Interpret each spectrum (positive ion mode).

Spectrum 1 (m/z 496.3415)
Abundant [> 50 %] | 122.0601 [C7H8NO+], 204.1380 [C13H18NO+], 222.1486 [C13H20NO2+]
Less abundant [10–50 %] | 55.0187 [C3H3O+], 67.0550 [C5H7+], 68.0502 [C4H6N+], 79.0548 [C6H7+], 81.0705 [C6H9+], 97.0652 [C6H9O+], 106.0654 [C7H8N+], 108.0811 [C7H10N+], 124.0758 [C7H10NO+], 136.0756 [C8H10NO+], 176.1432 [C12H18N+], 496.3415 [C31H46NO4+ precursor]
Low abundance [≤ 10 %] | 94.0656 [C6H8N+], 98.0968 [C6H12N+], 109.1015 [C8H13+], 118.0652 [C8H8N+], 120.0807 [C8H10N+], 152.0705 [C8H10NO2+], 153.0782
What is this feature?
Composition C31H46NO4+; not identified further. Energy setting: 27.5.

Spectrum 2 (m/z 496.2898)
Abundant [> 50 %] | 496.2900 [C26H42NO8+ precursor]
Low abundance [≤ 10 %] | 58.0659 [C3H8N+], 84.0814 [C5H10N+], 91.0546 [C7H7+], 93.0703 [C7H9+], 105.0703 [C8H9+], 108.0812 [C7H10N+], 129.0700 [C10H9+], 141.0699 [C11H9+], 152.1071 [C9H14NO+], 155.0856 [C12H11+], 167.0858 [C13H11+], 172.1122 [C12H14N+], 179.0860 [C14H11+], 219.1166 [C17H15+], 388.2109 [C19H32O8+•], 428.2430 [C25H34NO5+ (loss of CH8O3)], 432.2376 [C24H34NO6+ (loss of C2H8O2)], 446.2512, 460.2716 [C26H38NO6+ (loss of 2 H2O)], 464.2634 [C25H38NO7+ (loss of CH4O)], 478.2828
Which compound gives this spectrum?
Ion C26H42NO8+, likely [M+H]+ of C26H41NO8; structure open. Likely class: Prenol lipids. Energy setting: 27.5.
Candidates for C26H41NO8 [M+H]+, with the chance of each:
- 5% CCN1CC2(COC)C(O)CC(O)C34C5CC6C(OC)CC(O)(C5C6OC(C)=O)C(C(OC)C23)C14
- 5% CCN1CC2(COC)CCC(O)C34C5CC6C(OC)CC(O)(C5C6OC(C)=O)C(O)(C(OC)C23)C14
- 3% CCN1CC2(COC)CCC(OC)C34C2CC2(OCOC25CC(OC)C2CC3(O)C5(O)C2OC)C14
- 87% something else

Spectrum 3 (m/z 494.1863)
Abundant [> 50 %] | 85.0289 [C4H5O2+], 107.0494 [C7H7O+]
Less abundant [10–50 %] | 69.0342 [C4H5O+], 97.0288 [C5H5O2+], 127.0389 [C6H7O3+], 145.0493 [C6H9O4+], 153.0545 [C8H9O3+], 163.0599 [C6H11O5+], 219.0652
Low abundance [≤ 10 %] | 57.0342 [C3H5O+], 61.0292 [C2H5O2+], 73.0290 [C3H5O2+], 81.0340 [C5H5O+], 91.0395 [C3H7O3+], 98.9758, 99.0446 [C5H7O2+], 109.0286 [C6H5O2+], 173.0596, 180.0866 [C6H14NO5+], 279.0862, 297.0926, 332.1471
Which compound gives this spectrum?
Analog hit: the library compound | C=CCc1ccc(OC2OC(COC3OC(CO)C(O)C(O)C3O)C(O)C(O)C2O)c(O)c1 | [M+NH4]+ | delta +1.9793 | +O -CH2. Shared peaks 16, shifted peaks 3. So [M+NH4]+ of C20H28O13. The link is tentative. Energy setting: 27.5.

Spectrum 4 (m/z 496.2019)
Abundant [> 50 %] | 137.0595 [C8H9O2+]
Less abundant [10–50 %] | 85.0289 [C4H5O2+], 91.0546 [C7H7+], 145.0493 [C6H9O4+], 155.0700 [C8H11O3+]
Low abundance [≤ 10 %] | 61.0292, 69.0341 [C4H5O+], 81.0340, 97.0287 [C5H5O2+], 119.0493 [C8H7O+], 127.0388 [C6H7O3+], 163.0599 [C6H11O5+], 179.0704, 263.0910 [C14H15O5+]
Which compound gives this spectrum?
Ion C20H34NO13+, likely [M+NH4]+ of C20H30O13; structure open. Likely class: Organooxygen compounds. Energy setting: 27.5.

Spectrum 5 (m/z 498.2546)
Abundant [> 50 %] | 187.1326 [C10H19O3+]
Less abundant [10–50 %] | 67.0549 [C5H7+], 69.0342 [C4H5O+], 71.0498 [C4H7O+], 85.0653 [C5H9O+], 109.1014 [C8H13+], 133.1011 [C10H13+], 151.1116 [C10H15O+], 169.1221 [C10H17O2+]
Low abundance [≤ 10 %] | 57.0344, 81.0704 [C6H9+], 85.0290 [C4H5O2+], 87.0445 [C4H7O2+], 91.0546 [C7H7+], 93.0703, 97.0287 [C5H5O2+], 105.0701 [C8H9+], 107.0858 [C8H11+], 115.0392 [C5H7O3+], 123.1167 [C9H15+], 133.0494 [C5H9O4+]
Best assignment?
Ion C21H40NO12+, likely [M+NH4]+ of C21H36O12; structure open. Energy setting: 27.5.

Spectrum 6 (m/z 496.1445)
Abundant [> 50 %] | 151.0388 [C8H7O3+], 152.0339 [C7H6NO3+]
Less abundant [10–50 %] | 95.0496 [C6H7O+], 302.0654 [C15H12NO6+ (loss of C7H14O6)]
Low abundance [≤ 10 %] | 123.0441 [C7H7O2+], 124.0394 [C6H6NO2+], 141.0545 [C7H9O3+], 184.0602 [C8H10NO4+], 334.0910 [C16H16NO7+ (loss of C6H10O5)], 346.1127
Annotation?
Composition C22H26NO12+; not identified further. Energy setting: 27.5.

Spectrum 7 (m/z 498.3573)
Abundant [> 50 %] | 136.0756 [C8H10NO+], 222.1486 [C13H20NO2+], 480.3464 [C31H46NO3+ (loss of H2O)]
Less abundant [10–50 %] | 55.0187 [C3H3O+], 70.0658 [C4H8N+], 71.0498 [C4H7O+], 97.0653 [C6H9O+], 98.0969 [C6H12N+], 122.0602 [C7H8NO+], 124.0757 [C7H10NO+], 140.0704 [C7H10NO2+], 204.1380 [C13H18NO+]
Low abundance [≤ 10 %] | 67.0549 [C5H7+], 69.0706 [C5H9+], 70.0294 [C3H4NO+], 79.0547 [C6H7+], 81.0704 [C6H9+], 91.0546 [C7H7+], 108.0809 [C7H10N+], 176.1436 [C12H18N+], 194.1541 [C12H20NO+], 498.3579 [C31H48NO4+ precursor]
What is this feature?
Composition C31H48NO4+; not identified further. Energy setting: 27.5.

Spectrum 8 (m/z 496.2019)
Abundant [> 50 %] | 137.0595 [C8H9O2+]
Less abundant [10–50 %] | 85.0289 [C4H5O2+], 91.0547 [C7H7+], 145.0493 [C6H9O4+], 155.0701 [C8H11O3+]
Low abundance [≤ 10 %] | 61.0292, 69.0341 [C4H5O+], 81.0340, 97.0287 [C5H5O2+], 119.0491 [C8H7O+], 127.0390 [C6H7O3+], 163.0600 [C6H11O5+], 179.0700 [C10H11O3+], 203.0702, 221.0804, 263.0912 [C14H15O5+], 281.1019
What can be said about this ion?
Ion C20H34NO13+, likely [M+NH4]+ of C20H30O13; structure open. Likely class: Organooxygen compounds. Energy setting: 27.5.

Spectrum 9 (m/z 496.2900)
Abundant [> 50 %] | 496.2896 [C26H42NO8+ precursor]
Less abundant [10–50 %] | 58.0659 [C3H8N+], 478.2801 [C26H40NO7+ (loss of H2O)]
Low abundance [≤ 10 %] | 79.0548 [C6H7+], 84.0813 [C5H10N+], 85.0290 [C4H5O2+], 91.0546 [C7H7+], 96.0812 [C6H10N+], 107.0493 [C7H7O+], 108.0810 [C7H10N+], 129.0700 [C10H9+], 131.0855 [C10H11+], 137.0231 [C7H5O3+], 145.0649 [C10H9O+], 166.0497 [C8H8NO3+], 193.1015 [C15H13+], 302.0654, 404.2421 [C23H34NO5+ (loss of C3H8O3)], 409.1170, 414.2272 [C24H32NO5+ (loss of C2H10O3)], 446.2541 [C25H36NO6+ (loss of CH6O2)], 464.2632 [C25H38NO7+ (loss of CH4O)]
Best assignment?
Composition C26H42NO8+; not identified further. Likely class: Prenol lipids. Energy setting: 27.5.

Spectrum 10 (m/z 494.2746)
Abundant [> 50 %] | 494.2738 [C26H40NO8+ precursor]
Less abundant [10–50 %] | 476.2638 [C26H38NO7+ (loss of H2O)]
Low abundance [≤ 10 %] | 56.0503 [C3H6N+], 58.0659 [C3H8N+], 71.0498 [C4H7O+], 72.0814 [C4H10N+], 79.0548 [C6H7+], 91.0547 [C7H7+], 102.0915 [C5H12NO+], 107.0495 [C7H7O+], 108.0811 [C7H10N+], 122.0967 [C8H12N+], 124.1122 [C8H14N+], 127.0390 [C6H7O3+], 141.0699 [C11H9+], 143.0853 [C11H11+], 152.1068 [C9H14NO+], 154.1228 [C9H16NO+], 155.0849 [C12H11+], 169.1012 [C13H13+], 444.2390 [C25H34NO6+ (loss of CH6O2)], 477.2687
Annotation?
Ion C26H40NO8+, likely [M+H]+ of C26H39NO8; structure open. Likely class: Prenol lipids. Energy setting: 27.5.

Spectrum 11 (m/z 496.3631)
Abundant [> 50 %] | 67.0550 [C5H7+], 109.1014 [C8H13+], 229.1434 [C12H21O4+], 307.2268 [C19H31O3+ (loss of C9H19NO3)]
Less abundant [10–50 %] | 55.0551 [C4H7+], 57.0708 [C4H9+], 79.0548 [C6H7+], 81.0705 [C6H9+], 83.0860 [C6H11+], 89.0604, 91.0547 [C7H7+], 93.0704 [C7H9+], 95.0857 [C7H11+], 107.0859 [C8H11+], 121.1012 [C9H13+], 135.1168 [C10H15+], 173.1173 [C9H17O3+], 212.2366 [C14H30N+], 215.1793 [C16H23+], 233.1894 [C16H25O+], 461.3262 [C28H45O5+ (loss of H2O + NH3)]
Low abundance [≤ 10 %] | 131.0858 [C10H11+]
Identity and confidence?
Composition C28H50NO6+; not identified further. Energy setting: 27.5.

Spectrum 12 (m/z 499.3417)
Abundant [> 50 %] | 67.0549 [C5H7+], 79.0548 [C6H7+], 81.0704 [C6H9+], 93.0703 [C7H9+], 95.0859 [C7H11+], 105.0700 [C8H9+], 107.0858 [C8H11+], 109.1014 [C8H13+], 121.0650 [C8H9O+], 123.1170 [C9H15+], 145.1011 [C11H13+], 173.0959 [C12H13O+], 315.1948 [C20H27O3+ (loss of C11H20O2)], 499.3409 [C31H47O5+ precursor]
Less abundant [10–50 %] | 55.0551 [C4H7+], 91.0546 [C7H7+], 119.0855 [C9H11+], 121.1013 [C9H13+], 175.1120 [C12H15O+], 213.1265, 317.2100, 439.3193 [C29H43O3+ (loss of C2H4O2)]
Identity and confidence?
Ion C31H47O5+, likely [M+H]+ of C31H46O5; structure open. Energy setting: 27.5.

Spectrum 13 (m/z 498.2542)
Abundant [> 50 %] | 109.1014 [C8H13+]
Less abundant [10–50 %] | 69.0342 [C4H5O+], 69.0706 [C5H9+], 85.0290 [C4H5O2+], 87.0446 [C4H7O2+], 97.0289 [C5H5O2+], 105.0337 [C7H5O+], 115.0392 [C5H7O3+], 123.1170 [C9H15+], 127.1119 [C8H15O+], 133.0495 [C5H9O4+], 151.1113 [C10H15O+], 166.0493 [C8H8NO3+], 169.1222 [C10H17O2+], 187.1327 [C10H19O3+], 480.2757
Low abundance [≤ 10 %] | 57.0342 [C3H5O+], 58.0659, 67.0551 [C5H7+], 71.0498 [C4H7O+], 81.0705 [C6H9+], 107.0856 [C8H11+]
Which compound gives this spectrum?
Ion C21H40NO12+, likely [M+NH4]+ of C21H36O12; structure open. Energy setting: 27.5.

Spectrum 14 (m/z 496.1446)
Abundant [> 50 %] | 151.0389 [C8H7O3+]
Less abundant [10–50 %] | 152.0337 [C7H6NO3+], 302.0655 [C15H12NO6+ (loss of C7H14O6)]
Low abundance [≤ 10 %] | 67.0550, 95.0496, 108.0209, 154.0260, 334.0915
What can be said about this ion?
Composition C22H26NO12+; not identified further. Energy setting: 27.5.

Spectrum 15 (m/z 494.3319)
Abundant [> 50 %] | 60.0452 [C2H6NO+], 332.2790 [C18H38NO4+ (loss of C6H10O5)]
Less abundant [10–50 %] | 81.0704 [C6H9+], 85.0289 [C4H5O2+], 314.2682 [C18H36NO3+ (loss of C6H12O6)]
Low abundance [≤ 10 %] | 56.0503 [C3H6N+], 58.0660 [C3H8N+], 67.0549 [C5H7+], 69.0342 [C4H5O+], 69.0707, 79.0548 [C6H7+], 91.0546 [C7H7+], 93.0703 [C7H9+], 95.0858 [C7H11+], 97.0287 [C5H5O2+], 108.0812, 127.0388 [C6H7O3+], 278.2469, 296.2580 [C18H34NO2+ (loss of C6H14O7)], 333.2814, 462.2839, 476.3234 [C24H46NO8+ (loss of H2O)]
Which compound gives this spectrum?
Ion C24H48NO9+, likely [M+H]+ of C24H47NO9; structure open. Likely class: Fatty Acyls. Energy setting: 27.5.

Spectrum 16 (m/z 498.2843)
Abundant [> 50 %] | 480.2741 [C29H38NO5+ (loss of H2O)], 498.2847 [C29H40NO6+ precursor]
Less abundant [10–50 %] | 105.0338 [C7H5O+]
Low abundance [≤ 10 %] | 58.0659 [C3H8N+], 72.0814, 84.0815, 91.0548, 95.0496 [C6H7O+], 105.0701, 155.0855, 169.1013, 211.1480, 268.2064 [C19H26N+], 322.2158 [C22H28NO+ (loss of C7H12O5)], 340.2262 [C22H30NO2+ (loss of C7H10O4)], 462.2638 [C29H36NO4+ (loss of 2 H2O)], 481.2761
Best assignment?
Ion C29H40NO6+, likely [M+H]+ of C29H39NO6; structure open. Likely class: Prenol lipids. Energy setting: 27.5.

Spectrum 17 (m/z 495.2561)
Abundant [> 50 %] | 333.2029 [C18H30NaO4+ (loss of C6H10O5)], 495.2550 [C24H40NaO9+ precursor]
Low abundance [≤ 10 %] | 334.2072
Best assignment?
Ion C24H40NaO9+, likely [M+Na]+ of C24H40O9; structure open. Energy setting: 27.5.

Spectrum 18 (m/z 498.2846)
Abundant [> 50 %] | 498.2843 [C29H40NO6+ precursor]
Less abundant [10–50 %] | 105.0338 [C7H5O+], 480.2740 [C29H38NO5+ (loss of H2O)]
Low abundance [≤ 10 %] | 58.0659 [C3H8N+], 70.0659 [C4H8N+], 72.0816 [C4H10N+], 95.0494 [C6H7O+], 105.0701, 155.0852, 167.0855, 169.1007, 183.1166, 322.2168 [C22H28NO+ (loss of C7H12O5)], 340.2268 [C22H30NO2+ (loss of C7H10O4)], 358.2358, 444.2534 [C29H34NO3+ (loss of 3 H2O)], 462.2642 [C29H36NO4+ (loss of 2 H2O)], 481.2758
Annotation?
Composition C29H40NO6+; not identified further. Likely class: Prenol lipids. Energy setting: 27.5.

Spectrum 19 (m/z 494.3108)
Abundant [> 50 %] | 494.3142 [C27H44NO7+ precursor]
Less abundant [10–50 %] | 374.2322 [C22H32NO4+ (loss of C5H12O3)], 392.2426 [C22H34NO5+ (loss of C5H10O2)]
Low abundance [≤ 10 %] | 56.0503 [C3H6N+], 57.0708 [C4H9+], 58.0660 [C3H8N+], 91.0547 [C7H7+], 105.0704 [C8H9+], 108.0810 [C7H10N+], 122.0965 [C8H12N+], 123.0440 [C7H7O2+], 129.0702 [C10H9+], 131.0856 [C10H11+], 140.1069 [C8H14NO+], 143.0850 [C11H11+], 155.0855 [C12H11+], 312.1950, 324.1959, 342.2055 [C18H30O6+•], 356.2212 [C19H32O6+•], 476.2589, 476.2986
What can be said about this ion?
Ion C27H44NO7+, likely [M+H]+ of C27H43NO7; structure open. Likely class: Prenol lipids. Energy setting: 27.5.

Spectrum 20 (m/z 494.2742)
Abundant [> 50 %] | 494.2742 [C26H40NO8+ precursor]
Less abundant [10–50 %] | 58.0659 [C3H8N+], 140.1068 [C8H14NO+], 416.2429 [C24H34NO5+ (loss of C2H6O3)]
Low abundance [≤ 10 %] | 72.0814 [C4H10N+], 84.0813 [C5H10N+], 91.0546 [C7H7+], 107.0495 [C7H7O+], 108.0810 [C7H10N+], 110.0967 [C7H12N+], 122.0966 [C8H12N+], 129.0700 [C10H9+], 138.0912 [C8H12NO+], 143.0857 [C11H11+], 155.0854 [C12H11+], 167.0855 [C13H11+], 179.0853 [C14H11+], 200.1428 [C14H18N+], 326.2110 [C21H28NO2+ (loss of C5H12O6)], 386.2316 [C23H32NO4+ (loss of C3H8O4)], 398.2318 [C24H32NO4+ (loss of C2H8O4)], 476.2631 [C26H38NO7+ (loss of H2O)]
What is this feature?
Ion C26H40NO8+, likely [M+H]+ of C26H39NO8; structure open. Likely class: Prenol lipids. Energy setting: 27.5.

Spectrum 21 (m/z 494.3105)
Abundant [> 50 %] | 494.3105 [C27H44NO7+ precursor]
Less abundant [10–50 %] | 462.2845 [C26H40NO6+ (loss of CH4O)]
Low abundance [≤ 10 %] | 56.0502 [C3H6N+], 58.0659 [C3H8N+], 71.0499 [C4H7O+], 72.0814 [C4H10N+], 91.0548 [C7H7+], 102.0917 [C5H12NO+], 108.0810 [C7H10N+], 122.0964 [C8H12N+], 129.0697 [C10H9+], 131.0856 [C10H11+], 141.0699 [C11H9+], 143.0854 [C11H11+], 154.1226 [C9H16NO+], 155.0856 [C12H11+], 167.0856 [C13H11+], 179.0852 [C14H11+], 193.1011 [C15H13+], 398.2343 [C24H32NO4+ (loss of C3H12O3)], 404.2418 [C23H34NO5+ (loss of C4H10O2)], 430.2574 [C25H36NO5+ (loss of C2H8O2)]
Which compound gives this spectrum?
Ion C27H44NO7+, likely [M+H]+ of C27H43NO7; structure open. Likely class: Prenol lipids. Energy setting: 27.5.

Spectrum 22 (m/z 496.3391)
Abundant [> 50 %] | 104.1072 [C5H14NO+], 184.0731 [C5H15NO4P+]
Less abundant [10–50 %] | 60.0815 [C3H10N+], 86.0969 [C5H12N+], 124.9998 [C2H6O4P+], 496.3389 [C24H51NO7P+ precursor]
Low abundance [≤ 10 %] | 71.0736, 98.9845, 478.3285 [C24H49NO6P+ (loss of H2O)]
Identity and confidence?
[M+H]+ of LPC 16:0, C24H50NO7P (rule-based lipid annotation). Energy setting: 27.5.

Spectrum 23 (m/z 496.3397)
Abundant [> 50 %] | 184.0732 [C5H15NO4P+]
Less abundant [10–50 %] | 86.0970 [C5H12N+], 124.9999 [C2H6O4P+]
Low abundance [≤ 10 %] | 60.0816 [C3H10N+], 98.9845
Best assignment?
[M+H]+ of LPC 16:0, C24H50NO7P (rule-based lipid annotation). Energy setting: 27.5.

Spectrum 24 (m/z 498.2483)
Abundant [> 50 %] | 124.0394 [C6H6NO2+]
Less abundant [10–50 %] | 69.0342 [C4H5O+], 111.0443 [C6H7O2+], 145.1011 [C11H13+], 187.1480 [C14H19+]
Low abundance [≤ 10 %] | 55.0550 [C4H7+], 81.0341 [C5H5O+], 81.0704 [C6H9+], 83.0497 [C5H7O+], 91.0546 [C7H7+], 93.0704 [C7H9+], 95.0860 [C7H11+], 105.0702 [C8H9+], 106.0291 [C6H4NO+], 107.0858 [C8H11+], 119.0857 [C9H11+], 131.0857 [C10H11+], 157.1010 [C12H13+], 159.1166 [C12H15+], 205.1586 [C14H21O+], 297.1847 [C20H25O2+], 328.1898 [C20H26NO3+ (loss of C8H10O4)]
What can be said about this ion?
Ion C28H36NO7+, likely [M+H]+ of C28H35NO7; structure open. Energy setting: 27.5.

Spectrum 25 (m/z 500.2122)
Abundant [> 50 %] | 137.0596 [C8H9O2+]
Less abundant [10–50 %] | 273.1118 [C16H17O4+]
Low abundance [≤ 10 %] | 85.0291 [C4H5O2+], 122.0360, 145.0279, 149.0596 [C9H9O2+], 151.0750, 153.0697, 177.0545 [C10H9O3+], 181.0647 [C13H9O+], 206.0443 [C10H8NO4+], 213.0911 [C14H13O2+], 241.0856 [C15H13O3+]
Best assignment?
Ion C23H34NO11+, likely [M+NH4]+ of C23H30O11; structure open. Energy setting: 27.5.
Candidates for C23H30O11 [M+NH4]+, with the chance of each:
- 12% Hovetrichoside A, COc1cc(C(CO)C(OC2OC(CO)C(O)C(O)C2O)c2ccc(O)c(OC)c2)ccc1O
- 11% COc1cc(C(CO)C(O)c2ccc(OC3OC(CO)C(O)C(O)C3O)c(OC)c2)ccc1O
- 77% something else

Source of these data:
Species named by the depositors: Aconitum carmichaelii
Acquired on: Q Exactive
Project: Reference metabolome of Aconitum carmichaelii, several tissues, redundant spectra removed
